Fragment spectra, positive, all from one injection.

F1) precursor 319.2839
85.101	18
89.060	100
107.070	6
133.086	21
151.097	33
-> Tentative: Triethylene Glycol Monododecyl Ether (C18H38O4, [M+H]+), CCCCCCCCCCCCOCCOCCOCCO, or a close isomer. The spectrum does not place double bonds or branches. RT 10.9 min.
Fragment ions: m/z 85.101 C6H13+; m/z 107.070 C4H11O3+; m/z 151.097 C6H15O4+

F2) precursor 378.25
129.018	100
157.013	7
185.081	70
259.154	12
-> [M+NH4]+, C18H32O7, C(=O)(CC(O)(CC(=O)OCCCC)C(=O)OCCCC)OCCCC, Tributyl citrate [level 2] Regioisomers cannot be ruled out by MS2. RT 11.1 min.
Fragment ions: m/z 129.018 C5H5O4+; m/z 157.013 C6H5O5+; m/z 185.081 C9H13O4+; m/z 259.154 C13H23O5+

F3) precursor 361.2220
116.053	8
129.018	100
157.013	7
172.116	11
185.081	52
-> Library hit: Tributyl citrate; C18H32O7; [M+H]+; C(C(=O)OCCCC)C(O)(CC(=O)OCCCC)C(=O)OCCCC. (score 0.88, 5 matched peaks). RT 11.1 min.
Fragment ions: m/z 129.018 C5H5O4+; m/z 157.013 C6H5O5+; m/z 185.081 C9H13O4+

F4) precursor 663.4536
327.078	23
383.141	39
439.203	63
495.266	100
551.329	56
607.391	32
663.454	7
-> Putatively Tris(2,4-di-tert-butylphenyl)phosphate (C42H63O4P, [M+H]+): CC(C)(C)c1ccc(OP(=O)(Oc2ccc(C(C)(C)C)cc2C(C)(C)C)Oc2ccc(C(C)(C)C)cc2C(C)(C)C)c(C(C)(C)C)c1. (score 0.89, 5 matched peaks). RT 12.1 min.
Fragment ions: m/z 383.141 C22H24O4P+; m/z 439.203 C26H32O4P+; m/z 495.266 C30H40O4P+; m/z 551.329 C34H48O4P+; m/z 607.391 C38H56O4P+ (loss of C4H8); m/z 663.454 C42H64O4P+ precursor

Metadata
Source given for the study: environmental samples
Instrument: Q Exactive
Preparation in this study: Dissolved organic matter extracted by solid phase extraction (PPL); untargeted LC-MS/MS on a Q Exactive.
Setting: coral reef incubation experiment
Extract: solid phase extraction PPL
Material: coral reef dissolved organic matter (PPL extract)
Project: Coral reef DOM - REACTOME Hawaii 2017
